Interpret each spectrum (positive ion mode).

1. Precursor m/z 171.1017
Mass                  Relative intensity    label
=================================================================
83.0858               100                   C6H11+ (C3H4O3 lost)
93.0701               18                    C7H9+ (C2H6O3 lost)
107.0857              85                    C8H11+ (CH2O2 + H2O lost)
111.0443              11
111.0806              44                    C7H11O+ (C2H4O2 lost)
121.0286              12
125.0600              24                    C7H9O2+ (C2H6O lost)
125.0963              98                    C8H13O+ (CH2O2 lost)
153.0549              16
153.0913              31                    C9H13O2+ (H2O lost)
ID: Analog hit: 3-phenyllactic acid | O=C(O)C(O)Cc1ccccc1 | [M+H]+ | delta +4.0313 | +H4. Ion C9H15O3+, neutral C9H14O3. The link is tentative. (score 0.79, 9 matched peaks). RT 4.2 min.

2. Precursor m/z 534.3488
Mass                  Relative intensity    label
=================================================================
87.0443               10                    C4H7O2+
89.0599               100                   C4H9O2+
107.0706              4                     C4H11O3+
131.0702              4
133.0861              68                    C6H13O3+
177.1124              20                    C8H17O4+
221.1389              3
447.3467              4
459.2806              11                    C20H43O11+ (C3H9NO lost)
517.3229              6                     C23H49O12+ (NH3 lost)
ID: C23H52NO12+; most likely C23H48O12 as [M+NH4]+. No structure assigned. Class: Organooxygen compounds. RT 4.6 min.
Ranked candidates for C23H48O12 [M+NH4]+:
CC(O)COCCOCCOCCOCCOCCOCCOCCOCCOCCOCCO 0.30
COCCOCCOCCOCCOCCOCCOCCOCCOCCOCCOCCO 0.28
OCCCOCCOCCOCCOCCOCCOCCOCCOCCOCCOCCO 0.12
CC(CO)OCCOCCOCCOCCOCCOCCOCCOCCOCCOCCO (in silico) 0.03
not listed 0.27

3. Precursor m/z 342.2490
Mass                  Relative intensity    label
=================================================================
89.0599               100                   C4H9O2+
103.0755              50                    C5H11O2+
117.0911              55                    C6H13O2+
133.0861              55                    C6H13O3+
147.1017              29                    C7H15O3+ (C8H21NO4 lost)
151.0966              36                    C6H15O4+ (C9H21NO3 lost)
175.1332              15                    C9H19O3+ (C6H17NO4 lost)
209.1387              26                    C9H21O5+ (C6H15NO2 lost)
267.1803              13                    C12H27O6+ (C3H9NO lost)
325.2223              53                    C15H33O7+ (NH3 lost)
ID: C15H36NO7+; most likely C15H32O7 as [M+NH4]+. No structure assigned. Class: Organooxygen compounds. RT 4.5 min.

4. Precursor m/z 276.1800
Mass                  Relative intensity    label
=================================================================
88.0760               69                    C4H10NO+ (C9H16O4 lost)
95.0857               76                    C7H11+ (C6H15NO5 lost)
106.0864              100                   C4H12NO2+ (C9H14O3 lost)
109.1014              24                    C8H13+ (C5H13NO5 lost)
119.0162              33
123.0806              19                    C8H11O+ (C5H15NO4 lost)
141.0914              24                    C8H13O2+ (C5H13NO3 lost)
215.1283              17                    C11H19O4+ (C2H7NO lost)
216.1233              29                    C10H18NO4+ (C3H8O lost)
259.0996              14
ID: Ion formula probably C13H26NO5+. RT 4.6 min.

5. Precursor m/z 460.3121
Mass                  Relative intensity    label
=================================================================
87.0442               6                     C4H7O2+
89.0598               100                   C4H9O2+
103.0754              5                     C5H11O2+
133.0861              76                    C6H13O3+
177.1124              18                    C8H17O4+
239.1490              4
283.1757              4                     C12H27O7+ (C8H19NO3 lost)
327.2014              22                    C14H31O8+ (C6H15NO2 lost)
385.2445              6                     C17H37O9+ (C3H9NO lost)
443.2861              6                     C20H43O10+ (NH3 lost)
ID: C20H46NO10+; most likely C20H42O10 as [M+NH4]+. No structure assigned. Class: Organooxygen compounds. RT 4.6 min.
Ranked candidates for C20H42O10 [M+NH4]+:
CC(O)COC(C)COCCOCCOCCOCCOCCOCCOCCO (in silico) 0.09
CC(CO)OCC(C)OCCOCCOCCOCCOCCOCCOCCO (in silico) 0.06
not listed 0.85

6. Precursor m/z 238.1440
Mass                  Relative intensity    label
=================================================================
84.0809               3                     C5H10N+ (C8H10O3 lost)
89.0600               3
103.0755              4                     C5H11O2+ (C8H9NO lost)
104.0788              3
136.0757              2
150.0916              33                    C9H12NO+ (C4H8O2 lost)
164.1072              3                     C10H14NO+ (C3H6O2 lost)
178.0854              3
206.1179              65                    C12H16NO2+ (CH4O lost)
238.1441              100                   C13H20NO3+ (precursor)
ID: The ion is C13H20NO3+. RT 4.0 min.

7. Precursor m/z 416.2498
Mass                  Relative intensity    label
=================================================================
87.0442               36                    C4H7O2+
89.0599               100                   C4H9O2+
103.0391              96                    C4H7O3+
117.0547              51                    C5H9O3+
131.0704              13                    C6H11O3+
133.0861              78                    C6H13O3+
147.0654              15                    C6H11O4+
177.1125              18                    C8H17O4+
341.1808              24                    C14H29O9+ (C3H9NO lost)
399.2213              16                    C17H35O10+ (NH3 lost)
ID: C17H38NO10+; most likely C17H34O10 as [M+NH4]+. No structure assigned. RT 4.1 min.
Ranked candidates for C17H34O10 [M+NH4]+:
COC(=O)COCCOCCOCCOCCOCCOCCOCCO 0.37
O=C(O)CCOCCOCCOCCOCCOCCOCCOCCO 0.07
not listed 0.56

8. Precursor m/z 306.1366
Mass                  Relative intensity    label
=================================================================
81.0701               27                    C6H9+
88.0395               100                   C3H6NO2+
115.0578              9                     C6H11S+ (C7H13NO5 lost)
120.0115              20                    C3H6NO2S+ (C10H18O3 lost)
120.9956              34                    C3H5O3S+ (C10H19NO2 lost)
123.1170              27                    C9H15+ (C4H9NO5S lost)
138.0221              52                    C3H8NO3S+ (C10H16O2 lost)
151.1121              7                     C10H15O+ (C3H9NO4S lost)
183.0842              6                     C10H15OS+ (C3H9NO4 lost)
306.1362              7                     C13H24NO5S+ (precursor)
ID: C13H24NO5S+; most likely C13H23NO5S as [M+H]+. No structure assigned. Class: Carboxylic acids and derivatives. RT 4.2 min.

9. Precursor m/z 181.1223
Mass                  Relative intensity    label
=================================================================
79.0545               4                     C6H7+ (C5H10O2 lost)
83.0494               31                    C5H7O+ (C6H10O lost)
95.0493               11                    C6H7O+ (C5H10O lost)
97.0649               16                    C6H9O+ (C5H8O lost)
107.0857              5                     C8H11+ (C3H6O2 lost)
121.1013              9                     C9H13+ (C2H4O2 lost)
125.0599              92                    C7H9O2+ (C4H8 lost)
145.1014              8                     C11H13+ (2 H2O lost)
163.1120              100                   C11H15O+ (H2O lost)
181.1225              42                    C11H17O2+ (precursor)
ID: C11H17O2+; most likely C11H16O2 as [M+H]+. No structure assigned. RT 4.2 min.
Ranked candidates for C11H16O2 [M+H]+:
3-methyl-1-(7-oxabicyclo[2.2.1]heptan-2-yl)but-2-en-1-one, CC(C)=CC(=O)C1CC2CCC1O2 0.10
2,2-dimethyl-5,6,7,8-tetrahydro-3H-chromen-4-one, CC1(C)CC(=O)C2=C(CCCC2)O1 0.06
CC(C)=CC(=O)CC1CCCC1=O (in silico) 0.03
not listed 0.81

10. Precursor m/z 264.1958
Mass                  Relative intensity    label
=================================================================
91.0543               64                    C7H7+ (C9H19NO2 lost)
97.0651               1
129.0911              3                     C7H13O2+ (C9H13N lost)
147.0442              7
172.1334              35                    C9H18NO2+ (C7H8 lost)
176.0823              4
177.0856              9
219.0964              2
232.1529              2
264.1960              100                   C16H26NO2+ (precursor)
ID: C16H26NO2+; most likely C16H26NO2 as [M]+. No structure assigned. RT 4.7 min.
Ranked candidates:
COC(=O)CCCCC[N+](C)(C)Cc1ccccc1 as [M]+ (in silico) 0.21
methyl 6-[benzyl(ethyl)amino]hexanoate, CCN(CCCCCC(=O)OC)Cc1ccccc1 as [M+H]+ 0.09
not listed 0.70

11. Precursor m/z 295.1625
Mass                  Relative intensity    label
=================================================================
105.0703              4                     C8H9+ (C5H15N2NaO4 lost)
131.0705              6                     C6H11O3+ (C7H13N2NaO lost)
161.0964              4                     C11H13O+ (C2H11N2NaO3 lost)
175.0760              3                     C11H11O2+ (C2H13N2NaO2 lost)
191.0690              3                     C9H12NaO3+ (C4H12N2O lost)
203.1067              4                     C13H15O2+ (H9N2NaO2 lost)
207.1003              5                     C10H16NaO3+ (C3H8N2O lost)
249.1099              12                    C12H18NaO4+ (CH6N2 lost)
277.1087              4
295.1623              100                   C13H24N2NaO4+ (precursor)
ID: C13H24N2NaO4+; most likely C13H24N2O4 as [M+Na]+. No structure assigned. Class: Fatty Acyls. Another ion of the same compound would help confirm this. RT 4.2 min.

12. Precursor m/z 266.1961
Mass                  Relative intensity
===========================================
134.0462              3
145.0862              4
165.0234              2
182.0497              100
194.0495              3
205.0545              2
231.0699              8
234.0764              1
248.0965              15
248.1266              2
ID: Not annotated. RT 4.7 min.

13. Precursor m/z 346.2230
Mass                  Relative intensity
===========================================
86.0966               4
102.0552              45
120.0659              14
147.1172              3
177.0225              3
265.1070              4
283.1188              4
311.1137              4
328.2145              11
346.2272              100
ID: Unassigned. RT 4.3 min.

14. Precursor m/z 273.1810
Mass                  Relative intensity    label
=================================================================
96.0810               54                    C6H10N+ (C7H15NO4 lost)
111.0443              16                    C6H7O2+ (C7H18N2O2 lost)
114.0916              85                    C6H12NO+ (C7H13NO3 lost)
129.0912              38                    C7H13O2+ (C6H12N2O2 lost)
146.1182              13                    C7H16NO2+ (C6H9NO2 lost)
178.1230              13                    C11H16NO+ (C2H9NO3 lost)
206.1180              49                    C12H16NO2+ (CH9NO2 lost)
224.1287              90                    C12H18NO3+ (CH7NO lost)
228.1598              33                    C12H22NO3+ (CH3NO lost)
256.1546              100                   C13H22NO4+ (NH3 lost)
ID: C13H25N2O4+; most likely C13H24N2O4 as [M+H]+. No structure assigned. Class: Fatty Acyls. RT 4.2 min.
Ranked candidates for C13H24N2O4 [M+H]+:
COC(=O)CCCCCNC(=O)CCCCC(N)=O (in silico) 0.19
not listed 0.81

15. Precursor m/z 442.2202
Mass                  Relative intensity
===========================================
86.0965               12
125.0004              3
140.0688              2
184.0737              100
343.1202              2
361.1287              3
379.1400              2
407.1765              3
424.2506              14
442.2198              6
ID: Unassigned. RT 4.6 min.

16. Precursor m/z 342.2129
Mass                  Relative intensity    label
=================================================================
89.0599               39                    C4H9O2+
117.0549              15                    C5H9O3+
131.0705              100                   C6H11O3+
133.0861              27                    C6H13O3+
158.0731              7
159.0810              4                     C11H11O+ (C3H21NO7 lost)
175.0969              5                     C8H15O4+ (C6H17NO4 lost)
177.1121              11                    C8H17O4+ (C6H15NO4 lost)
195.1224              4                     C8H19O5+ (C6H13NO3 lost)
325.1866              18                    C14H29O8+ (NH3 lost)
ID: C14H32NO8+; most likely C14H28O8 as [M+NH4]+. No structure assigned. RT 4.3 min.
Ranked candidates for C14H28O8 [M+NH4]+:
COC(=O)CCOCCOCCOCCOCCOCCO 0.08
formylmethyl hexaethylene glycol, O=CCOCCOCCOCCOCCOCCOCCO 0.07
not listed 0.85

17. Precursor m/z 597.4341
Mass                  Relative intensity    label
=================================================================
128.0708              12                    C6H10NO2+
182.1545              13                    C11H20NO+
209.1653              15                    C12H21N2O+
210.1495              100                   C12H20NO2+
227.1753              15                    C12H23N2O2+
244.2015              14                    C12H26N3O2+
337.2128              14                    C18H29N2O4+
354.2411              12                    C20H34O5+•
580.4082              22                    C30H54N5O6+ (NH3 lost)
597.4373              57                    C30H57N6O6+ (precursor)
ID: C30H57N6O6+; most likely C30H56N6O6 as [M+H]+. No structure assigned. Class: Fatty Acyls. RT 4.5 min.
Ranked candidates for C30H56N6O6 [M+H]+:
NC(=O)CCCCC(=O)NCCCCCCNC(=O)CCCCC(=O)NCCCCCCNC(=O)CCCCC(N)=O (in silico) 0.14
not listed 0.86

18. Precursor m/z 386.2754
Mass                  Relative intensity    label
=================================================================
89.0598               100                   C4H9O2+
103.0754              21                    C5H11O2+
117.0911              44                    C6H13O2+
133.0860              43                    C6H13O3+
147.1017              15                    C7H15O3+
177.1123              13                    C8H17O4+
195.1228              39                    C8H19O5+ (C9H21NO3 lost)
210.1491              18                    C12H20NO2+ (C5H20O6 lost)
253.1649              16                    C11H25O6+ (C6H15NO2 lost)
369.2478              29                    C17H37O8+ (NH3 lost)
ID: C17H40NO8+; most likely C17H36O8 as [M+NH4]+. No structure assigned. Class: Organooxygen compounds. RT 4.7 min.
Ranked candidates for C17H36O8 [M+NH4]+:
CC(CO)OCC(C)OCC(C)OCCOCCOCCOCCO (in silico) 0.16
not listed 0.84

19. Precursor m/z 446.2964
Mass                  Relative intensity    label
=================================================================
87.0443               5                     C4H7O2+
89.0599               100                   C4H9O2+
107.0704              3
133.0861              68                    C6H13O3+
177.1124              20                    C8H17O4+
221.1389              2
283.1748              4
327.2018              4
371.2282              22                    C16H35O9+ (C3H9NO lost)
429.2700              7                     C19H41O10+ (NH3 lost)
ID: C19H44NO10+; most likely C19H40O10 as [M+NH4]+. No structure assigned. Class: Organooxygen compounds. RT 4.2 min.
Ranked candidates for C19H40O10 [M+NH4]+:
CC(O)COCCOCCOCCOCCOCCOCCOCCOCCO 0.27
CC(CO)OCCOCCOCCOCCOCCOCCOCCOCCO (in silico) 0.09
nonaethylene glycol monomethyl ether, COCCOCCOCCOCCOCCOCCOCCOCCOCCO 0.07
OCCCOCCOCCOCCOCCOCCOCCOCCOCCO (in silico) 0.04
not listed 0.53

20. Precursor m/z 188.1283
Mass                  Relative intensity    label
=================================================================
83.0858               100                   C6H11+ (C3H7NO3 lost)
93.0700               12                    C7H9+ (C2H9NO3 lost)
107.0858              18                    C8H11+ (CH7NO3 lost)
111.0806              74                    C7H11O+ (C2H7NO2 lost)
125.0963              83                    C8H13O+ (CH5NO2 lost)
128.1072              28                    C7H14NO+ (C2H4O2 lost)
144.0438              13
153.0913              38                    C9H13O2+ (H2O + NH3 lost)
156.1022              27                    C8H14NO2+ (CH4O lost)
171.1018              34                    C9H15O3+ (NH3 lost)
ID: The ion is C9H18NO3+. RT 4.3 min.

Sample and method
Source: Pseudo-nitzschia delicatissima
Instrument: Q-Exactive
Study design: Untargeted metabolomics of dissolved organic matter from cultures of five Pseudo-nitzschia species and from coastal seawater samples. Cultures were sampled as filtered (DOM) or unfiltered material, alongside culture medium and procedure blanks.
Extract: unfiltered
Material: culture dissolved organic matter
Title: Pseudonitzschia Metabolomes
